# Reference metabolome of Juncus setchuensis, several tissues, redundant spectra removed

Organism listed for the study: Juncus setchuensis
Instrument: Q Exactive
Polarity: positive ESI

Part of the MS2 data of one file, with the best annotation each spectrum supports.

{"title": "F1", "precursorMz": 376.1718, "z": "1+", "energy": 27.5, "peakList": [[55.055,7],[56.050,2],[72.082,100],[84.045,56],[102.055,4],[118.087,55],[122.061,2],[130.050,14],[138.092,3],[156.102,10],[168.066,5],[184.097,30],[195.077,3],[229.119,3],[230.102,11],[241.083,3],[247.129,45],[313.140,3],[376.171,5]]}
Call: C15H26N3O8+; most likely C15H25N3O8 as [M+H]+. No structure assigned. (p = 0.99).
Annotated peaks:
376.171: C15H26N3O8+ (precursor)
247.129: C10H19N2O5+
230.102: C10H16NO5+
184.097: C9H14NO3+
168.066: C8H10NO3+
156.102: C8H14NO2+
130.050: C5H8NO3+
118.087: C5H12NO2+
102.055: C4H8NO2+
84.045: C4H6NO+
72.082: C4H10N+
55.055: C4H7+
Chance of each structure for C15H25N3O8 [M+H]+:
CC(C)C(NC(=O)CCC(NC(=O)CCC(N)C(=O)O)C(=O)O)C(=O)O (in silico): 19%
none of these: 81%

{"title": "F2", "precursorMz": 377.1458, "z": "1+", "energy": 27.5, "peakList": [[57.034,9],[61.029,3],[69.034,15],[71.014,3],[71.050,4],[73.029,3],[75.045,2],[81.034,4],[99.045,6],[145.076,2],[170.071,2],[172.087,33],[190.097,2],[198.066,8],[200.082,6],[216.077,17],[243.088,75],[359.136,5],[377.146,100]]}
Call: Level 2: Riboflavin | C17H20N4O6 | [M+H]+ | Cc1cc2nc3c(=O)[nH]c(=O)nc-3n(CC(O)C(O)C(O)CO)c2cc1C.
Annotated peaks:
377.146: C17H21N4O6+ (precursor)
359.136: C17H19N4O5+ (H2O lost)
243.088: C12H11N4O2+
216.077: C11H10N3O2+
200.082: C11H10N3O+
198.066: C11H8N3O+
190.097: C10H12N3O+
172.087: C10H10N3+
99.045: C5H7O2+
81.034: C5H5O+
75.045: C3H7O2+
73.029: C3H5O2+
71.050: C4H7O+
71.014: C3H3O2+
69.034: C4H5O+
61.029: C2H5O2+
57.034: C3H5O+

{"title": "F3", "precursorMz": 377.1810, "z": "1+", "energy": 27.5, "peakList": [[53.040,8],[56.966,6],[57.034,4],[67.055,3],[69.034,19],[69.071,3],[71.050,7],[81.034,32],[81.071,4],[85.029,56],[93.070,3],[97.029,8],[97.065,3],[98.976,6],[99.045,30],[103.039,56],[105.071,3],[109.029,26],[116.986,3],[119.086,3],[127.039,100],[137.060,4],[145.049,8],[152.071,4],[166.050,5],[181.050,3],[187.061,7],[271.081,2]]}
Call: Ion formula C17H29O9+; adduct and structure open. (p = 0.93).
Annotated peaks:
187.061: C8H11O5+
145.049: C6H9O4+
137.060: C8H9O2+
127.039: C6H7O3+
109.029: C6H5O2+
103.039: C4H7O3+
99.045: C5H7O2+
97.029: C5H5O2+
85.029: C4H5O2+
81.034: C5H5O+
71.050: C4H7O+
69.034: C4H5O+
57.034: C3H5O+
53.040: C4H5+
Chance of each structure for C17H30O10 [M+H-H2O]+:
CCCC(C)OC1OC(COC(=O)CC(C)(O)CC(=O)O)C(O)C(O)C1O: 11%
none of these: 89%

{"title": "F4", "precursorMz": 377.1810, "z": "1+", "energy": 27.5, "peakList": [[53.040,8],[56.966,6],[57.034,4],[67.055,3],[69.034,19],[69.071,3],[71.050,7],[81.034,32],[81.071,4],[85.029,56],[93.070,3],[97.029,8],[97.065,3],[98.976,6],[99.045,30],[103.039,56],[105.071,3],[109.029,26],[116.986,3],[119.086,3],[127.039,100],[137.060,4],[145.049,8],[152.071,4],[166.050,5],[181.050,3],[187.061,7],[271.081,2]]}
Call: Ion formula C17H29O9+; adduct and structure open. (p = 0.93).
Annotated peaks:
187.061: C8H11O5+
145.049: C6H9O4+
137.060: C8H9O2+
127.039: C6H7O3+
109.029: C6H5O2+
103.039: C4H7O3+
99.045: C5H7O2+
97.029: C5H5O2+
85.029: C4H5O2+
81.034: C5H5O+
71.050: C4H7O+
69.034: C4H5O+
57.034: C3H5O+
53.040: C4H5+
Chance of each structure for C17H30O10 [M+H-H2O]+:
CCCC(C)OC1OC(COC(=O)CC(C)(O)CC(=O)O)C(O)C(O)C1O: 11%
none of these: 89%

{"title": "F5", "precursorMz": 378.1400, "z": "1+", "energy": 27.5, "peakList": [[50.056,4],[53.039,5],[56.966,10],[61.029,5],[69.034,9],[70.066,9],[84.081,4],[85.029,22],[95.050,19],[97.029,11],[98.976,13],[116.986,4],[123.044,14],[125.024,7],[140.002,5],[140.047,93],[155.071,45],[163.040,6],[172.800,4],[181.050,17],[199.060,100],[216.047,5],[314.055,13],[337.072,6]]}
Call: C15H24NO10+; most likely C15H20O10 as [M+NH4]+. No structure assigned. Likely class: Tannins. (p = 0.98).
Annotated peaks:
199.060: C9H11O5+
181.050: C9H9O4+
155.071: C8H11O3+
140.047: C7H8O3+•
125.024: C6H5O3+
123.044: C7H7O2+
97.029: C5H5O2+
95.050: C6H7O+
85.029: C4H5O2+
69.034: C4H5O+
61.029: C2H5O2+
53.039: C4H5+
Chance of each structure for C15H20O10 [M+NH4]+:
Benzoic acid + 1O, 2MeO, O-Hex, COc1cc(C(=O)OC2OC(CO)C(O)C(O)C2O)cc(OC)c1O: 19%
Glucosyringic acid, COc1cc(C(=O)O)cc(OC)c1OC1OC(CO)C(O)C(O)C1O: 15%
none of these: 66%

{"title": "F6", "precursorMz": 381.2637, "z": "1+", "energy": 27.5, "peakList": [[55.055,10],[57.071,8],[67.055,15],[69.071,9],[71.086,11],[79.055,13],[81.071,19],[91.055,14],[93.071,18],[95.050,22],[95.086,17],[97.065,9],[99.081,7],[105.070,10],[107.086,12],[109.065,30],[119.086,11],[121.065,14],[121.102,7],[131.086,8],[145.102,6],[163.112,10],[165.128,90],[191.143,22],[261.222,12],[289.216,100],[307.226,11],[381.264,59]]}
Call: C22H37O5+; most likely C22H36O5 as [M+H]+. No structure assigned. (p = 0.71).
Annotated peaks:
381.264: C22H37O5+ (precursor)
289.216: C19H29O2+ (C3H8O3 lost)
261.222: C18H29O+
191.143: C13H19O+
165.128: C11H17O+
163.112: C11H15O+
145.102: C11H13+
131.086: C10H11+
121.102: C9H13+
121.065: C8H9O+
119.086: C9H11+
109.065: C7H9O+
107.086: C8H11+
105.070: C8H9+
99.081: C6H11O+
97.065: C6H9O+
95.086: C7H11+
95.050: C6H7O+
93.071: C7H9+
91.055: C7H7+
81.071: C6H9+
79.055: C6H7+
71.086: C5H11+
69.071: C5H9+
67.055: C5H7+
57.071: C4H9+
55.055: C4H7+

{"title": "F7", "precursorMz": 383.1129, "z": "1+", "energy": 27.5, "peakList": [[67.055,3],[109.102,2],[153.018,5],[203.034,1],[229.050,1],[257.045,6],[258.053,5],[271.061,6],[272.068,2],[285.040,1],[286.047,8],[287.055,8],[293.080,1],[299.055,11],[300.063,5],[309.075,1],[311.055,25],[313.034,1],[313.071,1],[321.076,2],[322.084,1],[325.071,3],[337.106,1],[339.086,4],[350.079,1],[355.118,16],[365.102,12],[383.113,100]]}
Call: Ion formula C21H19O7+; adduct and structure open. (p = 0.99).
Annotated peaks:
383.113: C21H19O7+ (precursor)
365.102: C21H17O6+ (H2O lost)
355.118: C20H19O6+ (CO lost)
339.086: C19H15O6+ (C2H4O lost)
325.071: C18H13O6+ (C3H6O lost)
321.076: C19H13O5+ (C2H6O2 lost)
313.071: C17H13O6+ (C4H6O lost)
311.055: C17H11O6+ (C4H8O lost)
300.063: C16H12O6+•
299.055: C16H11O6+ (C5H8O lost)
287.055: C15H11O6+ (C6H8O lost)
286.047: C15H10O6+•
285.040: C15H9O6+ (C6H10O lost)
272.068: C15H12O5+•
271.061: C15H11O5+
258.053: C14H10O5+•
257.045: C14H9O5+
229.050: C13H9O4+
203.034: C11H7O4+
153.018: C7H5O4+
67.055: C5H7+

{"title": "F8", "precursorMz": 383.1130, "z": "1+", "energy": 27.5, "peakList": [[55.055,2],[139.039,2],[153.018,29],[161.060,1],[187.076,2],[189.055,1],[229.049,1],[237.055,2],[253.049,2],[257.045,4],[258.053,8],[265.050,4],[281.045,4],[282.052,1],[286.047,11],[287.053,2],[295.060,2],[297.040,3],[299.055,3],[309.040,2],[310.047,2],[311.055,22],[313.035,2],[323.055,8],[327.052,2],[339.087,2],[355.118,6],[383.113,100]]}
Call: C21H19O7+; most likely C21H18O7 as [M+H]+. No structure assigned. (p = 0.81).
Annotated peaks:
383.113: C21H19O7+ (precursor)
355.118: C20H19O6+ (CO lost)
339.087: C19H15O6+ (C2H4O lost)
327.052: C17H11O7+ (C4H8 lost)
323.055: C18H11O6+ (C3H8O lost)
313.035: C16H9O7+ (C5H10 lost)
311.055: C17H11O6+ (C4H8O lost)
309.040: C17H9O6+ (C4H10O lost)
299.055: C16H11O6+ (C5H8O lost)
297.040: C16H9O6+ (C5H10O lost)
295.060: C17H11O5+ (C4H8O2 lost)
286.047: C15H10O6+•
281.045: C16H9O5+
265.050: C16H9O4+
258.053: C14H10O5+•
257.045: C14H9O5+
253.049: C15H9O4+
237.055: C15H9O3+
229.049: C13H9O4+
189.055: C11H9O3+
187.076: C12H11O2+
161.060: C10H9O2+
153.018: C7H5O4+
139.039: C7H7O3+
55.055: C4H7+

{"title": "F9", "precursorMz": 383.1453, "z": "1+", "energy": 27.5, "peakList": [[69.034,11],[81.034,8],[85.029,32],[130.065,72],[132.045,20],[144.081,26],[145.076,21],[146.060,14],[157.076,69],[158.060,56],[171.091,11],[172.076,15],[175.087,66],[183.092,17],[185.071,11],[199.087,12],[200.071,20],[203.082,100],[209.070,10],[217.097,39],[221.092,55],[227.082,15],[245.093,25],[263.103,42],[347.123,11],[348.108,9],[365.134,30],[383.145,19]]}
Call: C17H23N2O8+; most likely C17H22N2O8 as [M+H]+. No structure assigned. (p = 0.93).
Annotated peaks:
383.145: C17H23N2O8+ (precursor)
348.108: C17H18NO7+ (H2O + NH3 lost)
263.103: C13H15N2O4+
245.093: C13H13N2O3+
221.092: C11H13N2O3+
217.097: C12H13N2O2+
203.082: C11H11N2O2+
200.071: C12H10NO2+
199.087: C12H11N2O+
185.071: C11H9N2O+
183.092: C12H11N2+
175.087: C10H11N2O+
172.076: C11H10NO+
171.091: C11H11N2+
158.060: C10H8NO+
157.076: C10H9N2+
146.060: C9H8NO+
145.076: C9H9N2+
144.081: C10H10N+
132.045: C8H6NO+
130.065: C9H8N+
85.029: C4H5O2+
81.034: C5H5O+
69.034: C4H5O+

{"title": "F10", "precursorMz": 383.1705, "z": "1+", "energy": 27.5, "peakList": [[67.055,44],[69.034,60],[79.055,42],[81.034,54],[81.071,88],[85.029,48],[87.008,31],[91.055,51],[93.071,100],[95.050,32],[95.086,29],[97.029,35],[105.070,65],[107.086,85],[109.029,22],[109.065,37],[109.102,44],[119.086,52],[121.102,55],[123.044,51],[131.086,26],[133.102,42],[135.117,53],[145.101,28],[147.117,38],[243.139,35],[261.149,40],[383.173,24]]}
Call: Ion formula C19H27O8+; adduct and structure open. (p = 0.93).
Annotated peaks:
383.173: C19H27O8+ (precursor)
261.149: C16H21O3+
243.139: C16H19O2+
147.117: C11H15+
145.101: C11H13+
135.117: C10H15+
133.102: C10H13+
131.086: C10H11+
123.044: C7H7O2+
121.102: C9H13+
119.086: C9H11+
109.102: C8H13+
109.065: C7H9O+
109.029: C6H5O2+
107.086: C8H11+
105.070: C8H9+
97.029: C5H5O2+
95.086: C7H11+
95.050: C6H7O+
93.071: C7H9+
91.055: C7H7+
87.008: C3H3O3+
85.029: C4H5O2+
81.071: C6H9+
81.034: C5H5O+
79.055: C6H7+
69.034: C4H5O+
67.055: C5H7+

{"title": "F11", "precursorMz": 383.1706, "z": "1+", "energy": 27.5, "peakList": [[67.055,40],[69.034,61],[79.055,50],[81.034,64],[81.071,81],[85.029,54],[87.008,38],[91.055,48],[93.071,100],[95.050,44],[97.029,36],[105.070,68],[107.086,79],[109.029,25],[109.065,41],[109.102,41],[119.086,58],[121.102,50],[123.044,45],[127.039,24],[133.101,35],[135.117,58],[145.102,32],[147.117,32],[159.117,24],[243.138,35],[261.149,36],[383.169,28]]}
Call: Ion formula C19H27O8+; adduct and structure open. (p = 0.93).
Annotated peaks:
383.169: C19H27O8+ (precursor)
261.149: C16H21O3+
243.138: C16H19O2+
159.117: C12H15+
147.117: C11H15+
145.102: C11H13+
135.117: C10H15+
133.101: C10H13+
127.039: C6H7O3+
123.044: C7H7O2+
121.102: C9H13+
119.086: C9H11+
109.102: C8H13+
109.065: C7H9O+
109.029: C6H5O2+
107.086: C8H11+
105.070: C8H9+
97.029: C5H5O2+
95.050: C6H7O+
93.071: C7H9+
91.055: C7H7+
87.008: C3H3O3+
85.029: C4H5O2+
81.071: C6H9+
81.034: C5H5O+
79.055: C6H7+
69.034: C4H5O+
67.055: C5H7+

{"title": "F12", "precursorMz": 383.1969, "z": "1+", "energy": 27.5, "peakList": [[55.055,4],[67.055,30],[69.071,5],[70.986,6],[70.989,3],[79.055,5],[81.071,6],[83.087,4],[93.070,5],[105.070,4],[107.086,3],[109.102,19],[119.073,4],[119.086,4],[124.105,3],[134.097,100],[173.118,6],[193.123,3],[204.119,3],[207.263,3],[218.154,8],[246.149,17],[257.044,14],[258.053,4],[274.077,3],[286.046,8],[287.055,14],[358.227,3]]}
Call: C22H27N2O4+; most likely C22H26N2O4 as [M+H]+. No structure assigned. (p = 0.99).
Annotated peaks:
246.149: C15H20NO2+
218.154: C14H20NO+
173.118: C9H17O3+
134.097: C9H12N+
119.086: C9H11+
109.102: C8H13+
105.070: C8H9+
93.070: C7H9+
81.071: C6H9+
79.055: C6H7+
69.071: C5H9+
67.055: C5H7+

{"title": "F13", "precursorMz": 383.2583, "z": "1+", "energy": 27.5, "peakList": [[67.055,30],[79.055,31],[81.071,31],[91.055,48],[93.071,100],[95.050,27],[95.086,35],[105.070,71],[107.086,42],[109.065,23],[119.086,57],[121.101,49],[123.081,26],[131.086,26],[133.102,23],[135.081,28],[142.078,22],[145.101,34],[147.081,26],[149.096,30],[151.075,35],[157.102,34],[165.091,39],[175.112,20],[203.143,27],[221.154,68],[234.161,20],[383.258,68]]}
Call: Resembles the [M+H-H2O]+ spectrum of 5-[2-(furan-3-yl)ethyl]-8-hydroxy-5,6,8a-trimethyl-3,4,4a,6,7,8-hexahydronaphthalene-1-carboxylic acid (CC1CC(O)C2(C)C(C(=O)O)=CCCC2C1(C)CCc1ccoc1, m/z 315.1955); the precursor differs by +C5H8. That gives C25H35O3+. Treat the relationship as a lead only.
Annotated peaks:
383.258: C25H35O3+ (precursor)
203.143: C14H19O+
175.112: C12H15O+
157.102: C12H13+
149.096: C10H13O+
147.081: C10H11O+
145.101: C11H13+
142.078: C11H10+•
135.081: C9H11O+
133.102: C10H13+
131.086: C10H11+
123.081: C8H11O+
121.101: C9H13+
119.086: C9H11+
109.065: C7H9O+
107.086: C8H11+
105.070: C8H9+
95.086: C7H11+
95.050: C6H7O+
93.071: C7H9+
91.055: C7H7+
81.071: C6H9+
79.055: C6H7+
67.055: C5H7+

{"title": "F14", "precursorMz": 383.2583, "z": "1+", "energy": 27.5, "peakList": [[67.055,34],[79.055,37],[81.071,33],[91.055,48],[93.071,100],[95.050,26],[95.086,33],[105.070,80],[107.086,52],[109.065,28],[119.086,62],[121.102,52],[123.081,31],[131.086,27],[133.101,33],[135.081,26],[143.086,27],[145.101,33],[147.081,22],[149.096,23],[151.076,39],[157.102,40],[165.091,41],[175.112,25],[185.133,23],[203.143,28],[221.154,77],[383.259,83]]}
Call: C25H35O3+; most likely C25H34O3 as [M+H]+. No structure assigned. Likely class: Prenol lipids. (p = 0.74).
Annotated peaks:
383.259: C25H35O3+ (precursor)
221.154: C14H21O2+
203.143: C14H19O+
185.133: C14H17+
175.112: C12H15O+
165.091: C10H13O2+
157.102: C12H13+
151.076: C9H11O2+
149.096: C10H13O+
147.081: C10H11O+
145.101: C11H13+
143.086: C11H11+
135.081: C9H11O+
133.101: C10H13+
131.086: C10H11+
123.081: C8H11O+
121.102: C9H13+
119.086: C9H11+
109.065: C7H9O+
107.086: C8H11+
105.070: C8H9+
95.086: C7H11+
95.050: C6H7O+
93.071: C7H9+
91.055: C7H7+
81.071: C6H9+
79.055: C6H7+
67.055: C5H7+
Chance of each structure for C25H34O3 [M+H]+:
5,6-epoxy-3-hydroxy-5,6-dihydro-12'-apo-beta-caroten-12'-al, CC(C=O)=CC=CC=C(C)C=CC=C(C)C=CC12OC1(C)CC(O)CC2(C)C: 25%
CC(C=O)=CC=CC=C(C)C=CC=C(C)C=C=C1C(C)(C)CC(O)CC1(C)O: 4%
CC(C=CC=C(C)C=CC1=C(C)C(=O)C(O)CC1(C)C)=CC=CC=C(C)CO (in silico): 3%
none of these: 68%

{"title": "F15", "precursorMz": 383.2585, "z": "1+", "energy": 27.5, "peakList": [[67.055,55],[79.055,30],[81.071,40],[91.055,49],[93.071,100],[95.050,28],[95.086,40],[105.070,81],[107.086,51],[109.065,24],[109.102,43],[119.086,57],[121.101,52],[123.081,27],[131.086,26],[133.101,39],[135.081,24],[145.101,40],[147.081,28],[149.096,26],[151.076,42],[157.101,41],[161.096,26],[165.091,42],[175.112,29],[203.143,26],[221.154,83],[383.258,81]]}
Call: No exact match. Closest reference: 5-[2-(furan-3-yl)ethyl]-8-hydroxy-5,6,8a-trimethyl-3,4,4a,6,7,8-hexahydronaphthalene-1-carboxylic acid, CC1CC(O)C2(C)C(C(=O)O)=CCCC2C1(C)CCc1ccoc1 ([M+H-H2O]+ 315.1955), shifted by +68.0626 (+C5H8). Ion formula C25H35O3+. The link is tentative.
Annotated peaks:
383.258: C25H35O3+ (precursor)
203.143: C14H19O+
175.112: C12H15O+
161.096: C11H13O+
157.101: C12H13+
149.096: C10H13O+
147.081: C10H11O+
145.101: C11H13+
135.081: C9H11O+
133.101: C10H13+
131.086: C10H11+
123.081: C8H11O+
121.101: C9H13+
119.086: C9H11+
109.102: C8H13+
109.065: C7H9O+
107.086: C8H11+
105.070: C8H9+
95.086: C7H11+
95.050: C6H7O+
93.071: C7H9+
91.055: C7H7+
81.071: C6H9+
79.055: C6H7+
67.055: C5H7+

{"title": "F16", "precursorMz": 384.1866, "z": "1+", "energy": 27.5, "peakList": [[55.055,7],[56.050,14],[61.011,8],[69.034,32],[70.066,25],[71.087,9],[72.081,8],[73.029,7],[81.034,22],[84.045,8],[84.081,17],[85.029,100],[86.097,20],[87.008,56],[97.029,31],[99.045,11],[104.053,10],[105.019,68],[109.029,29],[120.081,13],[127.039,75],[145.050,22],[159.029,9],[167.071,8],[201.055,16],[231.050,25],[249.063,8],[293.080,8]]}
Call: Ion formula C15H30NO10+; adduct and structure open. (p = 1.00).
Annotated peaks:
201.055: C12H9O3+
167.071: C9H11O3+
159.029: C6H7O5+
145.050: C6H9O4+
127.039: C6H7O3+
109.029: C6H5O2+
105.019: C3H5O4+
99.045: C5H7O2+
97.029: C5H5O2+
87.008: C3H3O3+
85.029: C4H5O2+
81.034: C5H5O+
73.029: C3H5O2+
71.087: C5H11+
69.034: C4H5O+
55.055: C4H7+

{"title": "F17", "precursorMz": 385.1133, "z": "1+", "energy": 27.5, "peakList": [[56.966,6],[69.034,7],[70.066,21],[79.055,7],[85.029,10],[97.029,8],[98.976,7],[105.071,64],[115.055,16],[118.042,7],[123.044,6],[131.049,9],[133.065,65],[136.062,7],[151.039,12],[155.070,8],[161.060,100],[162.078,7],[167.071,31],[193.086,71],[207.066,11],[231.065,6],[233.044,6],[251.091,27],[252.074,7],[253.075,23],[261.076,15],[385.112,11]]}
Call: C17H21O10+ fits the precursor and fragments; [M+H]+ of C17H20O10. Structure not assigned.
Annotated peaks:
385.112: C17H21O10+ (precursor)
261.076: C14H13O5+
251.091: C13H15O5+
233.044: C12H9O5+
231.065: C13H11O4+
207.066: C11H11O4+
193.086: C11H13O3+
167.071: C9H11O3+
161.060: C10H9O2+
155.070: C8H11O3+
151.039: C8H7O3+
133.065: C9H9O+
131.049: C9H7O+
123.044: C7H7O2+
115.055: C9H7+
105.071: C8H9+
97.029: C5H5O2+
85.029: C4H5O2+
79.055: C6H7+
69.034: C4H5O+

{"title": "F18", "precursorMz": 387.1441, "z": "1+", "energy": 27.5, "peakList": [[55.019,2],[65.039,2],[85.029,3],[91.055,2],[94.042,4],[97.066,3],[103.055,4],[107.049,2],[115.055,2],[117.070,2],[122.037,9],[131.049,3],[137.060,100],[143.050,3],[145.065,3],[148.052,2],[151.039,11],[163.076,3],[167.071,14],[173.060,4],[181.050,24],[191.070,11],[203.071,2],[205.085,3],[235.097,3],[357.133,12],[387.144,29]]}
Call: Ion formula C21H23O7+; adduct and structure open. (p = 1.00).
Annotated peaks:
387.144: C21H23O7+ (precursor)
357.133: C20H21O6+ (CH2O lost)
191.070: C11H11O3+
181.050: C9H9O4+
167.071: C9H11O3+
151.039: C8H7O3+
137.060: C8H9O2+

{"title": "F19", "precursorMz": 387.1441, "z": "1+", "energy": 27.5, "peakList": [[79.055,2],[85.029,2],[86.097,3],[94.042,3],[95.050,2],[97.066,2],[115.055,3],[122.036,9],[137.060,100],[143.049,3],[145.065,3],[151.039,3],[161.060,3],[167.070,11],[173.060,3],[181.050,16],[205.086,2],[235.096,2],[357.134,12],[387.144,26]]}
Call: Ion formula C21H23O7+; adduct and structure open. (p = 1.00).
Annotated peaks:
387.144: C21H23O7+ (precursor)
357.134: C20H21O6+ (CH2O lost)
181.050: C9H9O4+
167.070: C9H11O3+
137.060: C8H9O2+

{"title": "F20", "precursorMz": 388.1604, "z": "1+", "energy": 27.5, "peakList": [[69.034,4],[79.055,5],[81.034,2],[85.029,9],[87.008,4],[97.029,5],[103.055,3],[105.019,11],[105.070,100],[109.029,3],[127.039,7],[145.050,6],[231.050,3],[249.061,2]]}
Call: C17H26NO9+; most likely C17H22O9 as [M+NH4]+. No structure assigned. (p = 0.98).
Annotated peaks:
145.050: C6H9O4+
127.039: C6H7O3+
105.070: C8H9+
105.019: C3H5O4+
97.029: C5H5O2+
87.008: C3H3O3+
85.029: C4H5O2+
79.055: C6H7+
Chance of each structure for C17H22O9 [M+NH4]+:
CC(OC1OC(COC(=O)CC(=O)O)C(O)C(O)C1O)c1ccccc1 (in silico): 19%
O=C(O)CC(=O)OCC1OC(OCCc2ccccc2)C(O)C(O)C1O (in silico): 3%
none of these: 78%

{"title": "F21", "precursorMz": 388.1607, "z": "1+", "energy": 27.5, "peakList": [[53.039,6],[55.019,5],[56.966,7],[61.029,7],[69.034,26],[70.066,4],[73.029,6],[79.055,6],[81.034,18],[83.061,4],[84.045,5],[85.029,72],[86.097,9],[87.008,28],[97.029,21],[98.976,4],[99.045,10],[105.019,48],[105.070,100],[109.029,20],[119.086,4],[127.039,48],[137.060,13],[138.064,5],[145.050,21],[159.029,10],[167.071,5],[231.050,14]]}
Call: C17H26NO9+; most likely C17H22O9 as [M+NH4]+. No structure assigned. (p = 0.93).
Annotated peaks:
231.050: C9H11O7+
167.071: C9H11O3+
159.029: C6H7O5+
145.050: C6H9O4+
137.060: C8H9O2+
127.039: C6H7O3+
119.086: C9H11+
109.029: C6H5O2+
105.070: C8H9+
105.019: C3H5O4+
99.045: C5H7O2+
97.029: C5H5O2+
87.008: C3H3O3+
85.029: C4H5O2+
81.034: C5H5O+
79.055: C6H7+
73.029: C3H5O2+
69.034: C4H5O+
61.029: C2H5O2+
55.019: C3H3O+
53.039: C4H5+
Chance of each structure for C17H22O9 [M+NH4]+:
CC(OC1OC(COC(=O)CC(=O)O)C(O)C(O)C1O)c1ccccc1 (in silico): 19%
O=C(O)CC(=O)OCC1OC(OCCc2ccccc2)C(O)C(O)C1O (in silico): 3%
none of these: 78%

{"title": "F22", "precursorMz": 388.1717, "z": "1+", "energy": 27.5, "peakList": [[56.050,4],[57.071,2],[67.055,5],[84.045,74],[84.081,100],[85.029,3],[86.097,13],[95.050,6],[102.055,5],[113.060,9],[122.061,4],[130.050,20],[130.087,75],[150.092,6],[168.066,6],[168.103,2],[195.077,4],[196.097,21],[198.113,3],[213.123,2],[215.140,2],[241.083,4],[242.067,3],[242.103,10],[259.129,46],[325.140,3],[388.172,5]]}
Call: C16H26N3O8+; most likely C16H25N3O8 as [M+H]+. No structure assigned. (p = 0.94).
Annotated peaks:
388.172: C16H26N3O8+ (precursor)
259.129: C11H19N2O5+
242.103: C11H16NO5+
241.083: C10H13N2O5+
196.097: C10H14NO3+
168.066: C8H10NO3+
150.092: C9H12NO+
130.087: C6H12NO2+
130.050: C5H8NO3+
113.060: C6H9O2+
102.055: C4H8NO2+
95.050: C6H7O+
86.097: C5H12N+
84.081: C5H10N+
84.045: C4H6NO+
67.055: C5H7+
